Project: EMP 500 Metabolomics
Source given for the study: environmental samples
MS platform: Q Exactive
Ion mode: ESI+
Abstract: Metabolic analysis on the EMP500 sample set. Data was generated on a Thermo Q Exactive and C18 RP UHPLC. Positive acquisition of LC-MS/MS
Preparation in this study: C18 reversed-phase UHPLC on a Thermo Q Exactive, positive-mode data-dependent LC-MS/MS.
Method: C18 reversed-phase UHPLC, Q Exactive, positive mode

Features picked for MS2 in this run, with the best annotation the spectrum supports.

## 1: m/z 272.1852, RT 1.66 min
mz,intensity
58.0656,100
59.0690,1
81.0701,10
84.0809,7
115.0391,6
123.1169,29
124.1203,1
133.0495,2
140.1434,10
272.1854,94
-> Ion C14H26NO4+, likely [M+H]+ of C14H25NO4; structure open. Likely class: Fatty Acyls.
Assigned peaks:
- m/z 58.0656 C3H8N+
- m/z 81.0701 C6H9+
- m/z 84.0809 C5H10N+
- m/z 115.0391 C5H7O3+
- m/z 123.1169 C9H15+
- m/z 140.1434 C9H18N+
- m/z 272.1854 C14H26NO4+ precursor
Possible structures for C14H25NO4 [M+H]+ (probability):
- COC(=O)CCC(=O)OC1CC(C)(C)NC(C)(C)C1: 0.25
- CC1(C)CC(OC(=O)CCCC(=O)O)CC(C)(C)N1: 0.23
- CC(CC(=O)OC1CC(C)(C)NC(C)(C)C1)C(=O)O: 0.04
- something else: 0.48

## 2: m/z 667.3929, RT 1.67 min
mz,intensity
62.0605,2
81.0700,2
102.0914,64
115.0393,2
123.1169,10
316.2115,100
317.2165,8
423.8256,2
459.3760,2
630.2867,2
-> No confident match or formula.

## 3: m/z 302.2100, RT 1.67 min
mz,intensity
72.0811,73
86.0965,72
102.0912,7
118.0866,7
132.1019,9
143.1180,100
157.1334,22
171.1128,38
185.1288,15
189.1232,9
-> Ion C14H28N3O4+, likely [M+H]+ of C14H27N3O4; structure open.
Assigned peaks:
- m/z 72.0811 C4H10N+
- m/z 86.0965 C5H12N+
- m/z 102.0912 C5H12NO+
- m/z 118.0866 C5H12NO2+
- m/z 132.1019 C6H14NO2+
- m/z 143.1180 C7H15N2O+
- m/z 157.1334 C8H17N2O+
- m/z 171.1128 C8H15N2O2+
- m/z 185.1288 C9H17N2O2+
- m/z 189.1232 C8H17N2O3+
Possible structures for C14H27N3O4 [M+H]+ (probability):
- Ala-Val-Ile, CCC(C)C(NC(=O)C(NC(=O)C(C)N)C(C)C)C(=O)O: 0.18
- Ala-Val-Leu, CC(C)CC(NC(=O)C(NC(=O)C(C)N)C(C)C)C(=O)O: 0.12
- something else: 0.70

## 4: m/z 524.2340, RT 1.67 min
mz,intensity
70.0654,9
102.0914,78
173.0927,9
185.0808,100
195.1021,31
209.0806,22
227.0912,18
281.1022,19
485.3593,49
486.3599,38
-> Ion formula C22H38NO13+; adduct and structure open.
Assigned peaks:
- m/z 185.0808 C9H13O4+
- m/z 195.1021 C11H15O3+
- m/z 209.0806 C11H13O4+
- m/z 227.0912 C11H15O5+
- m/z 281.1022 C14H17O6+

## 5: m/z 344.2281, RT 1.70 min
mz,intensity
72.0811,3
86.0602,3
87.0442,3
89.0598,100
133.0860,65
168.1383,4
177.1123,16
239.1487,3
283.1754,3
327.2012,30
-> [M+NH4]+ of C14H30O8: heptaethylene glycol, OCCOCCOCCOCCOCCOCCOCCO. Likely class: Organooxygen compounds.
Assigned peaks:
- m/z 89.0598 C4H9O2+ (*CCOCCO)
- m/z 133.0860 C6H13O3+ (*CCOCCOCCO)
- m/z 168.1383 C10H18NO+
- m/z 177.1123 C8H17O4+ (*CCOCCOCCOCCO)
- m/z 327.2012 C14H31O8+ (loss of NH3)
Possible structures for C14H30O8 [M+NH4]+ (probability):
- heptaethylene glycol, OCCOCCOCCOCCOCCOCCOCCO: 0.96
- something else: 0.04

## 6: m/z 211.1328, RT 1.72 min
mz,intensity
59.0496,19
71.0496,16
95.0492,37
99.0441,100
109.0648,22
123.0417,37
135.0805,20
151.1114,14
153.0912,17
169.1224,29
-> Ion formula C12H19O3+; adduct and structure open.
Assigned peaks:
- m/z 59.0496 C3H7O+
- m/z 71.0496 C4H7O+
- m/z 95.0492 C6H7O+
- m/z 99.0441 C5H7O2+
- m/z 109.0648 C7H9O+
- m/z 135.0805 C9H11O+ (loss of C3H8O2)
- m/z 151.1114 C10H15O+ (loss of C2H4O2)
- m/z 153.0912 C9H13O2+ (loss of C3H6O)
- m/z 169.1224 C10H17O2+ (loss of C2H2O)

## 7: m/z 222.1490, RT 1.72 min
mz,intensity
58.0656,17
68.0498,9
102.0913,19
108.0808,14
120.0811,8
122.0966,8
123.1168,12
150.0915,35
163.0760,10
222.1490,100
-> Best ion formula, uncertain: C13H20NO2+.
Assigned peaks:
- m/z 58.0656 C3H8N+
- m/z 68.0498 C4H6N+
- m/z 102.0913 C5H12NO+
- m/z 108.0808 C7H10N+
- m/z 120.0811 C8H10N+
- m/z 122.0966 C8H12N+
- m/z 123.1168 C9H15+ (loss of C4H5NO2)
- m/z 150.0915 C9H12NO+ (loss of C4H8O)
- m/z 163.0760 C10H11O2+ (loss of C3H9N)
- m/z 222.1490 C13H20NO2+ precursor

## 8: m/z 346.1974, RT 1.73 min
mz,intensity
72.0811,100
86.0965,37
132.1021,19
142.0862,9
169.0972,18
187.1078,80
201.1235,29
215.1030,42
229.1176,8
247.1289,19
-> Ion C15H28N3O6+, likely [M+H]+ of C15H27N3O6; structure open. Likely class: Polypeptides.
Assigned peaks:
- m/z 72.0811 C4H10N+
- m/z 86.0965 C5H12N+
- m/z 132.1021 C6H14NO2+
- m/z 142.0862 C7H12NO2+
- m/z 169.0972 C8H13N2O2+
- m/z 187.1078 C8H15N2O3+
- m/z 201.1235 C9H17N2O3+
- m/z 215.1030 C9H15N2O4+
- m/z 229.1176 C10H17N2O4+
- m/z 247.1289 C10H19N2O5+ (loss of C5H9NO)
Possible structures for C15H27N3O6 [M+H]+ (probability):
- Val-Asp-Ile, CCC(C)C(NC(=O)C(CC(=O)O)NC(=O)C(N)C(C)C)C(=O)O: 0.09
- Val-Asp-Leu, CC(C)CC(NC(=O)C(CC(=O)O)NC(=O)C(N)C(C)C)C(=O)O: 0.07
- something else: 0.84

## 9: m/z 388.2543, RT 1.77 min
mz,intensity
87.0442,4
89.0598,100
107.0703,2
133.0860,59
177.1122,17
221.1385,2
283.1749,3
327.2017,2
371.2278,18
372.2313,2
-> [M+NH4]+ of C16H34O9: Octaethylene glycol, OCCOCCOCCOCCOCCOCCOCCOCCO.
Assigned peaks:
- m/z 89.0598 C4H9O2+ (*CCOCCO)
- m/z 133.0860 C6H13O3+ (*CCOCCOCCO)
- m/z 177.1122 C8H17O4+ (*CCOCCOCCOCCO)
- m/z 371.2278 C16H35O9+ (loss of NH3)
Possible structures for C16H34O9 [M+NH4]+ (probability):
- Octaethylene glycol, OCCOCCOCCOCCOCCOCCOCCOCCO: 0.90
- something else: 0.10

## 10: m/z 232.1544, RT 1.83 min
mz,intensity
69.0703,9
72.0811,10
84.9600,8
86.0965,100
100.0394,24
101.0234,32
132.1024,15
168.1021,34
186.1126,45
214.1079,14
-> Ion formula C11H22NO4+; adduct and structure open.
Assigned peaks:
- m/z 69.0703 C5H9+
- m/z 72.0811 C4H10N+
- m/z 86.0965 C5H12N+
- m/z 100.0394 C4H6NO2+
- m/z 101.0234 C4H5O3+
- m/z 132.1024 C6H14NO2+
- m/z 168.1021 C9H14NO2+ (loss of C2H8O2)
- m/z 186.1126 C9H16NO3+ (loss of C2H6O)

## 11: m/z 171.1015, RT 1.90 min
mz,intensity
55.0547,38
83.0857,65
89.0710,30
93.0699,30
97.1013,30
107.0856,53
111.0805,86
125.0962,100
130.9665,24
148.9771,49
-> Ion formula C9H15O3+; adduct and structure open.
Assigned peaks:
- m/z 55.0547 C4H7+
- m/z 83.0857 C6H11+ (loss of C3H4O3)
- m/z 93.0699 C7H9+ (loss of C2H6O3)
- m/z 97.1013 C7H13+ (loss of C2H2O3)
- m/z 107.0856 C8H11+ (loss of CH2O2 + H2O)
- m/z 111.0805 C7H11O+ (loss of C2H4O2)
- m/z 125.0962 C8H13O+ (loss of CH2O2)

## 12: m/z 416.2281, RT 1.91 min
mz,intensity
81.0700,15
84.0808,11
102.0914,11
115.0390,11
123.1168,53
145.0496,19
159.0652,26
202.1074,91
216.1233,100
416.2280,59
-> Ion C20H34NO8+, likely [M+H]+ of C20H33NO8; structure open.
Assigned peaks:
- m/z 81.0700 C6H9+
- m/z 84.0808 C5H10N+
- m/z 102.0914 C5H12NO+
- m/z 115.0390 C5H7O3+
- m/z 123.1168 C9H15+
- m/z 145.0496 C6H9O4+
- m/z 159.0652 C7H11O4+
- m/z 202.1074 C9H16NO4+
- m/z 216.1233 C10H18NO4+
- m/z 416.2280 C20H34NO8+ precursor
Possible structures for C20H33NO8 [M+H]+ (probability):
- COC(=O)CCC(=O)OCCN1C(C)(C)CC(OC(=O)CCC(=O)O)CC1(C)C (in silico): 0.17
- something else: 0.83

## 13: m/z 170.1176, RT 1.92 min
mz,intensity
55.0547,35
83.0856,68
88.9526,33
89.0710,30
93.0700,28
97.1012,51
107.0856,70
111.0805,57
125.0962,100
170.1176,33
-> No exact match. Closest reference: Azelaic acid, O=C(O)CCCCCCCC(=O)O ([M+H-H2O]+ 171.1016), shifted by -0.9840 (+HN -O). Ion formula C9H16NO2+. Treat the relationship as a lead only.
Assigned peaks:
- m/z 55.0547 C4H7+
- m/z 83.0856 C6H11+ (loss of C3H5NO2)
- m/z 93.0700 C7H9+ (loss of C2H7NO2)
- m/z 97.1012 C7H13+ (loss of C2H3NO2)
- m/z 107.0856 C8H11+ (loss of CH5NO2)
- m/z 111.0805 C7H11O+ (loss of C2H5NO)
- m/z 125.0962 C8H13O+ (loss of CH3NO)
- m/z 170.1176 C9H16NO2+ precursor

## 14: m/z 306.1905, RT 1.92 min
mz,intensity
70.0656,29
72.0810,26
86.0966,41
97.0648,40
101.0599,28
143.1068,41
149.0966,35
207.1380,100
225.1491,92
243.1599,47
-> Ion formula C14H28NO6+; adduct and structure open. Another ion of the same compound would help confirm this.
Assigned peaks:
- m/z 70.0656 C4H8N+
- m/z 72.0810 C4H10N+
- m/z 86.0966 C5H12N+
- m/z 97.0648 C6H9O+
- m/z 101.0599 C5H9O2+
- m/z 143.1068 C8H15O2+
- m/z 149.0966 C10H13O+
- m/z 207.1380 C13H19O2+ (loss of CH9NO4)
- m/z 225.1491 C13H21O3+ (loss of CH7NO3)
- m/z 243.1599 C13H23O4+ (loss of CH5NO2)

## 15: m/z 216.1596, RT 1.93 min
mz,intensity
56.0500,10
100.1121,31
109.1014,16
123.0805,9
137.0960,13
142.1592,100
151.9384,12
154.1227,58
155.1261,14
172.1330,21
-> Ion formula C11H22NO3+; adduct and structure open.
Assigned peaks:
- m/z 56.0500 C3H6N+
- m/z 100.1121 C6H14N+
- m/z 109.1014 C8H13+
- m/z 123.0805 C8H11O+ (loss of C3H11NO2)
- m/z 137.0960 C9H13O+ (loss of C2H9NO2)
- m/z 142.1592 C9H20N+ (loss of C2H2O3)
- m/z 154.1227 C9H16NO+ (loss of C2H6O2)
- m/z 172.1330 C9H18NO2+ (loss of C2H4O)

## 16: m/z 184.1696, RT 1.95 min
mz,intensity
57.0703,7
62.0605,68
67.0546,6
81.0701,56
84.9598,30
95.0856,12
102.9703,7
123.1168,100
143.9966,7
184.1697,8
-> Ion formula C11H22NO+; adduct and structure open.
Assigned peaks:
- m/z 57.0703 C4H9+
- m/z 62.0605 C2H8NO+
- m/z 67.0546 C5H7+
- m/z 81.0701 C6H9+
- m/z 95.0856 C7H11+ (loss of C4H11NO)
- m/z 123.1168 C9H15+ (loss of C2H7NO)
- m/z 184.1697 C11H22NO+ precursor

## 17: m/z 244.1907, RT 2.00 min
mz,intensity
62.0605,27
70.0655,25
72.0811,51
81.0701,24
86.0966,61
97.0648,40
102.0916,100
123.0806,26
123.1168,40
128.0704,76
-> Ion formula C13H26NO3+; adduct and structure open.
Assigned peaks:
- m/z 62.0605 C2H8NO+
- m/z 70.0655 C4H8N+
- m/z 72.0811 C4H10N+
- m/z 81.0701 C6H9+
- m/z 86.0966 C5H12N+
- m/z 97.0648 C6H9O+
- m/z 102.0916 C5H12NO+
- m/z 123.0806 C8H11O+
- m/z 123.1168 C9H15+
- m/z 128.0704 C6H10NO2+

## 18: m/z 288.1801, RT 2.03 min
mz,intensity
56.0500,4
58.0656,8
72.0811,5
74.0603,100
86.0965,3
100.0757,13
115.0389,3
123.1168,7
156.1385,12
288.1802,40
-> Ion C14H26NO5+, likely [M+H]+ of C14H25NO5; structure open.
Assigned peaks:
- m/z 58.0656 C3H8N+
- m/z 72.0811 C4H10N+
- m/z 74.0603 C3H8NO+
- m/z 100.0757 C5H10NO+
- m/z 123.1168 C9H15+
- m/z 156.1385 C9H18NO+
- m/z 288.1802 C14H26NO5+ precursor
Possible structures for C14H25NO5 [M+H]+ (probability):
- COC(=O)CCC(=O)OC1CC(C)(C)N(O)C(C)(C)C1: 0.16
- CC1(C)CC(OC(=O)CCCC(=O)O)CC(C)(C)N1O (in silico): 0.11
- CC(CC(=O)O)C(=O)OC1CC(C)(C)N(O)C(C)(C)C1: 0.04
- something else: 0.69

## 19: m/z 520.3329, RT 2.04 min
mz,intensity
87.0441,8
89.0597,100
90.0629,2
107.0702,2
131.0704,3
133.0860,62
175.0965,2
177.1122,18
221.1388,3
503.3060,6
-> [M+NH4]+, C22H46O12, OCCOCCOCCOCCOCCOCCOCCOCCOCCOCCOCCO, undecaethylene glycol [level 2] Regioisomers cannot be ruled out by MS2.
Assigned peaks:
- m/z 87.0441 C4H7O2+
- m/z 89.0597 C4H9O2+ (*CCOCCO)
- m/z 131.0704 C6H11O3+
- m/z 133.0860 C6H13O3+ (*CCOCCOCCO)
- m/z 175.0965 C8H15O4+
- m/z 177.1122 C8H17O4+ (*CCOCCOCCOCCO)
- m/z 221.1388 C10H21O5+ (*CCOCCOCCOCCOCCO)
- m/z 503.3060 C22H47O12+ (loss of NH3)

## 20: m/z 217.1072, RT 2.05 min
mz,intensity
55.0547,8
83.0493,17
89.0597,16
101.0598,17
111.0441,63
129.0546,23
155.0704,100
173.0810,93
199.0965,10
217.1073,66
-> Ion formula C10H17O5+; adduct and structure open.
Assigned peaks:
- m/z 55.0547 C4H7+
- m/z 83.0493 C5H7O+
- m/z 89.0597 C4H9O2+
- m/z 101.0598 C5H9O2+
- m/z 111.0441 C6H7O2+
- m/z 129.0546 C6H9O3+ (loss of C4H8O2)
- m/z 155.0704 C8H11O3+ (loss of C2H6O2)
- m/z 173.0810 C8H13O4+ (loss of C2H4O)
- m/z 199.0965 C10H15O4+ (loss of H2O)
- m/z 217.1073 C10H17O5+ precursor

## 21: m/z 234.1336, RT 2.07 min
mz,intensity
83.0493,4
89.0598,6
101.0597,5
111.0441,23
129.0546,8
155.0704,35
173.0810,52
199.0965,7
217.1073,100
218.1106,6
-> Ion formula C10H20NO5+; adduct and structure open.
Assigned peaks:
- m/z 89.0598 C4H9O2+
- m/z 101.0597 C5H9O2+
- m/z 111.0441 C6H7O2+
- m/z 129.0546 C6H9O3+
- m/z 155.0704 C8H11O3+ (loss of C2H9NO2)
- m/z 173.0810 C8H13O4+ (loss of C2H7NO)
- m/z 199.0965 C10H15O4+ (loss of H2O + NH3)
- m/z 217.1073 C10H17O5+ (loss of NH3)

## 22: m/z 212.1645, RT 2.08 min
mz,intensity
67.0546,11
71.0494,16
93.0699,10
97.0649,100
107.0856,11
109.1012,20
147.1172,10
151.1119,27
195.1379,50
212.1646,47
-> Ion formula C12H22NO2+; adduct and structure open.
Assigned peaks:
- m/z 67.0546 C5H7+
- m/z 71.0494 C4H7O+
- m/z 93.0699 C7H9+
- m/z 97.0649 C6H9O+
- m/z 107.0856 C8H11+
- m/z 109.1012 C8H13+
- m/z 147.1172 C11H15+ (loss of CH7NO2)
- m/z 151.1119 C10H15O+ (loss of C2H7NO)
- m/z 195.1379 C12H19O2+ (loss of NH3)
- m/z 212.1646 C12H22NO2+ precursor

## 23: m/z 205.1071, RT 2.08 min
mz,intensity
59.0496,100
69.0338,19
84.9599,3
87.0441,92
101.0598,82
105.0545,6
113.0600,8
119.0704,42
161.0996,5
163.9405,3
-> Ion C9H17O5+, likely [M+H]+ of C9H16O5; structure open.
Assigned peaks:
- m/z 59.0496 C3H7O+
- m/z 69.0338 C4H5O+
- m/z 87.0441 C4H7O2+
- m/z 101.0598 C5H9O2+
- m/z 105.0545 C4H9O3+
- m/z 113.0600 C6H9O2+ (loss of C3H8O3)
- m/z 119.0704 C5H11O3+ (loss of C4H6O2)
Possible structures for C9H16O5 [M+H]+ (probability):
- [(2R)-4-methoxy-4-oxobutan-2-yl] (3R)-3-hydroxybutanoate, COC(=O)CC(C)OC(=O)CC(C)O (in silico): 0.11
- something else: 0.89

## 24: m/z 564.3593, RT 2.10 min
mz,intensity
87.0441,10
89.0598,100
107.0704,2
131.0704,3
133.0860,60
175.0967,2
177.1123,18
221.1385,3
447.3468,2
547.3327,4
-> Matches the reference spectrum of dodecaethylene glycol. Formula C24H50O13, ion [M+NH4]+, structure OCCOCCOCCOCCOCCOCCOCCOCCOCCOCCOCCOCCO. No standard was run, so an isomer is possible. Belongs to Organooxygen compounds.
Assigned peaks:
- m/z 87.0441 C4H7O2+
- m/z 89.0598 C4H9O2+ (*CCOCCO)
- m/z 131.0704 C6H11O3+
- m/z 133.0860 C6H13O3+ (*CCOCCOCCO)
- m/z 175.0967 C8H15O4+
- m/z 177.1123 C8H17O4+ (*CCOCCOCCOCCO)
- m/z 221.1385 C10H21O5+ (*CCOCCOCCOCCOCCO)
- m/z 547.3327 C24H51O13+ (loss of NH3)

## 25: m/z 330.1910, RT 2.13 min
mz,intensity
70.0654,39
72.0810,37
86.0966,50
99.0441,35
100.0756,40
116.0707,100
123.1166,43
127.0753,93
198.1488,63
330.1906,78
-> Ion formula C16H28NO6+; adduct and structure open.
Assigned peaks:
- m/z 70.0654 C4H8N+
- m/z 72.0810 C4H10N+
- m/z 86.0966 C5H12N+
- m/z 99.0441 C5H7O2+
- m/z 100.0756 C5H10NO+
- m/z 116.0707 C5H10NO2+
- m/z 123.1166 C9H15+
- m/z 127.0753 C7H11O2+
- m/z 198.1488 C11H20NO2+
- m/z 330.1906 C16H28NO6+ precursor

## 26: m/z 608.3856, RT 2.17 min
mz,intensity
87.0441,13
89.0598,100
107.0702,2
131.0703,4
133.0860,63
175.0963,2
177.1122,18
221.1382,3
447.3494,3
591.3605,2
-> Level 3: C26H54O14 | [M+NH4]+ | HO-PEG13-OH or isomer | OCCOCCOCCOCCOCCOCCOCCOCCOCCOCCOCCOCCOCCO.
Assigned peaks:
- m/z 87.0441 C4H7O2+
- m/z 89.0598 C4H9O2+
- m/z 133.0860 C6H13O3+
- m/z 177.1122 C8H17O4+
- m/z 221.1382 C10H21O5+

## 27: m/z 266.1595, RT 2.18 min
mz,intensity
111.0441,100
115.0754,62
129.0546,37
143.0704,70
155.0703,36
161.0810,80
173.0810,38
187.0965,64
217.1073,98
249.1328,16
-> Ion C11H24NO6+, likely [M+NH4]+ of C11H20O6; structure open.
Assigned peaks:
- m/z 111.0441 C6H7O2+
- m/z 115.0754 C6H11O2+
- m/z 129.0546 C6H9O3+
- m/z 143.0704 C7H11O3+
- m/z 155.0703 C8H11O3+
- m/z 161.0810 C7H13O4+
- m/z 173.0810 C8H13O4+ (loss of C3H11NO2)
- m/z 187.0965 C9H15O4+ (loss of C2H9NO2)
- m/z 217.1073 C10H17O5+ (loss of CH7NO)
- m/z 249.1328 C11H21O6+ (loss of NH3)
Possible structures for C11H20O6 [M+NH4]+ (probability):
- 6-O-[2-(2-hydroxyethoxy)ethyl] 1-O-methyl hexanedioate, COC(=O)CCCCC(=O)OCCOCCO (in silico): 0.15
- O=C(O)CCCCCC(=O)OCCOCCO (in silico): 0.03
- something else: 0.82

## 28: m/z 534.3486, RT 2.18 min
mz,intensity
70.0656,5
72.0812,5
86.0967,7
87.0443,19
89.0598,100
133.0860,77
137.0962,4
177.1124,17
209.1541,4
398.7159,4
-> Ion C23H52NO12+, likely [M+NH4]+ of C23H48O12; structure open. Likely class: Organooxygen compounds.
Assigned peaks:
- m/z 87.0443 C4H7O2+
- m/z 89.0598 C4H9O2+
- m/z 133.0860 C6H13O3+
- m/z 137.0962 C9H13O+
- m/z 177.1124 C8H17O4+
- m/z 209.1541 C13H21O2+
Possible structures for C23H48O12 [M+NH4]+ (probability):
- CC(O)COCCOCCOCCOCCOCCOCCOCCOCCOCCOCCO: 0.30
- COCCOCCOCCOCCOCCOCCOCCOCCOCCOCCOCCO: 0.28
- OCCCOCCOCCOCCOCCOCCOCCOCCOCCOCCOCCO: 0.12
- CC(CO)OCCOCCOCCOCCOCCOCCOCCOCCOCCOCCO (in silico): 0.03
- something else: 0.27

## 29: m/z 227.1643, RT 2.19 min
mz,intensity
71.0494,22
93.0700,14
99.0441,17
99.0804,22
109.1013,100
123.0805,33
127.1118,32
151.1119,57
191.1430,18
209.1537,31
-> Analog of 7-methylidene-10-oxo-4-propan-2-ylundec-5-enoic acid (C=C(C=CC(CCC(=O)O)C(C)C)CCC(C)=O); mass difference -26.0157, -C2H2. That gives C13H22O3 ([M+H]+). The link is tentative.
Assigned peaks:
- m/z 71.0494 C4H7O+
- m/z 93.0700 C7H9+
- m/z 99.0441 C5H7O2+
- m/z 109.1013 C8H13+
- m/z 123.0805 C8H11O+
- m/z 127.1118 C8H15O+
- m/z 151.1119 C10H15O+ (loss of C3H8O2)
- m/z 191.1430 C13H19O+ (loss of 2 H2O)
- m/z 209.1537 C13H21O2+ (loss of H2O)

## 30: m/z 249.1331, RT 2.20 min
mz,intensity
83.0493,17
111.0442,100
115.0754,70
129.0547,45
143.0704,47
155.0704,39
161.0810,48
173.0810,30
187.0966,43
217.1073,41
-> Ion C11H21O6+, likely [M+H]+ of C11H20O6; structure open.
Assigned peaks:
- m/z 83.0493 C5H7O+
- m/z 111.0442 C6H7O2+
- m/z 115.0754 C6H11O2+
- m/z 129.0547 C6H9O3+
- m/z 143.0704 C7H11O3+
- m/z 155.0704 C8H11O3+ (loss of C3H10O3)
- m/z 161.0810 C7H13O4+ (loss of C4H8O2)
- m/z 173.0810 C8H13O4+ (loss of C3H8O2)
- m/z 187.0966 C9H15O4+ (loss of C2H6O2)
- m/z 217.1073 C10H17O5+ (loss of CH4O)
Possible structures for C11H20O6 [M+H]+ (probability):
- 6-O-[2-(2-hydroxyethoxy)ethyl] 1-O-methyl hexanedioate, COC(=O)CCCCC(=O)OCCOCCO (in silico): 0.13
- O=C(O)CCCCCC(=O)OCCOCCO (in silico): 0.04
- something else: 0.83

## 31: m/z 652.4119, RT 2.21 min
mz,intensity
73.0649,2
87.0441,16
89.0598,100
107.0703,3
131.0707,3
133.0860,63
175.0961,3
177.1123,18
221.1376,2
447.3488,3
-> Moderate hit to HO-PEG14-OH, OCCOCCOCCOCCOCCOCCOCCOCCOCCOCCOCCOCCOCCOCCO; C28H58O15 as [M+NH4]+. The formula is firmer than the structure.
Assigned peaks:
- m/z 73.0649 C4H9O+
- m/z 87.0441 C4H7O2+
- m/z 89.0598 C4H9O2+
- m/z 131.0707 C6H11O3+
- m/z 133.0860 C6H13O3+
- m/z 175.0961 C8H15O4+
- m/z 177.1123 C8H17O4+
- m/z 221.1376 C10H21O5+

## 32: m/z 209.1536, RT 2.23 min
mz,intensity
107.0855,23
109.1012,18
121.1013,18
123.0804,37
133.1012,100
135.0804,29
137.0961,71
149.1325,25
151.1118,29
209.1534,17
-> Ion formula C13H21O2+; adduct and structure open.
Assigned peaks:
- m/z 107.0855 C8H11+
- m/z 109.1012 C8H13+
- m/z 121.1013 C9H13+ (loss of C4H8O2)
- m/z 123.0804 C8H11O+ (loss of C5H10O)
- m/z 133.1012 C10H13+ (loss of C3H8O2)
- m/z 135.0804 C9H11O+ (loss of C4H10O)
- m/z 137.0961 C9H13O+ (loss of C4H8O)
- m/z 149.1325 C11H17+ (loss of C2H4O2)
- m/z 151.1118 C10H15O+ (loss of C3H6O)
- m/z 209.1534 C13H21O2+ precursor

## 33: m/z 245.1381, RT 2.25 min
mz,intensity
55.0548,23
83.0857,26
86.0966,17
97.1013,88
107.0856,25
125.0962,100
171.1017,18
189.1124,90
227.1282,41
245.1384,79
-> Formula C12H20O5 ([M+H]+), rings plus double bonds: 3. No structure assigned.
Assigned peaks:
- m/z 55.0548 C4H7+
- m/z 83.0857 C6H11+
- m/z 97.1013 C7H13+
- m/z 107.0856 C8H11+
- m/z 125.0962 C8H13O+
- m/z 171.1017 C9H15O3+ (loss of C3H6O2)
- m/z 189.1124 C9H17O4+ (loss of C3H4O)
- m/z 227.1282 C12H19O4+ (loss of H2O)
- m/z 245.1384 C12H21O5+ precursor

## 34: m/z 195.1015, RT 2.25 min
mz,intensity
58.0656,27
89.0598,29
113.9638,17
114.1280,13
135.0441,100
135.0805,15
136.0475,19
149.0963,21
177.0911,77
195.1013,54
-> Ion C11H15O3+, likely [M+H]+ of C11H14O3; structure open.
Assigned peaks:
- m/z 135.0441 C8H7O2+ (loss of C3H8O)
- m/z 135.0805 C9H11O+ (loss of C2H4O2)
- m/z 149.0963 C10H13O+ (loss of CH2O2)
- m/z 177.0911 C11H13O2+ (loss of H2O)
- m/z 195.1013 C11H15O3+ precursor

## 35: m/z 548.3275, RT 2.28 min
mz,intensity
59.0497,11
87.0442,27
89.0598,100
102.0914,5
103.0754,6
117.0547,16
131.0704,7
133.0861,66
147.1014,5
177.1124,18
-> Ion C23H50NO13+, likely [M+NH4]+ of C23H46O13; structure open.
Assigned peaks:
- m/z 59.0497 C3H7O+
- m/z 87.0442 C4H7O2+
- m/z 89.0598 C4H9O2+
- m/z 103.0754 C5H11O2+
- m/z 117.0547 C5H9O3+
- m/z 131.0704 C6H11O3+
- m/z 133.0861 C6H13O3+
- m/z 147.1014 C7H15O3+
- m/z 177.1124 C8H17O4+
Possible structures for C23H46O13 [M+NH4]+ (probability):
- O=C(O)CCOCCOCCOCCOCCOCCOCCOCCOCCOCCOCCO: 0.20
- COC(=O)COCCOCCOCCOCCOCCOCCOCCOCCOCCOCCO: 0.12
- O=COCCOCCOCCOCCOCCOCCOCCOCCOCCOCCOCCO (in silico): 0.11
- something else: 0.57

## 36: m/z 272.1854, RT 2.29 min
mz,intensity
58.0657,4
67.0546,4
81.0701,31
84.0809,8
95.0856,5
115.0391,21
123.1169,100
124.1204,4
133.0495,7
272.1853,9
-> Ion formula C14H26NO4+; adduct and structure open.
Assigned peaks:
- m/z 81.0701 C6H9+
- m/z 84.0809 C5H10N+
- m/z 95.0856 C7H11+
- m/z 115.0391 C5H7O3+
- m/z 123.1169 C9H15+
- m/z 133.0495 C5H9O4+
- m/z 272.1853 C14H26NO4+ precursor

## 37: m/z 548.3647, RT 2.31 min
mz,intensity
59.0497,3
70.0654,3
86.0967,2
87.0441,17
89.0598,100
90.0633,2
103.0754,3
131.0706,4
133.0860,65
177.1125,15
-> Ion C24H54NO12+, likely [M+NH4]+ of C24H50O12; structure open. Likely class: Organooxygen compounds.
Assigned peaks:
- m/z 87.0441 C4H7O2+
- m/z 89.0598 C4H9O2+
- m/z 133.0860 C6H13O3+
- m/z 177.1125 C8H17O4+
Possible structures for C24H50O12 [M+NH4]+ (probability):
- CCOCCOCCOCCOCCOCCOCCOCCOCCOCCOCCOCCO (in silico): 0.13
- something else: 0.87

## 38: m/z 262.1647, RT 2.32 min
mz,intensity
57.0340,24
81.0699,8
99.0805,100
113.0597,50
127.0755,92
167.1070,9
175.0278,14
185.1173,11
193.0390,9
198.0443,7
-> Ion C12H24NO5+, likely [M+NH4]+ of C12H20O5; structure open.
Assigned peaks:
- m/z 57.0340 C3H5O+
- m/z 81.0699 C6H9+
- m/z 99.0805 C6H11O+
- m/z 113.0597 C6H9O2+
- m/z 127.0755 C7H11O2+
- m/z 167.1070 C10H15O2+ (loss of C2H9NO3)
- m/z 185.1173 C10H17O3+ (loss of C2H7NO2)
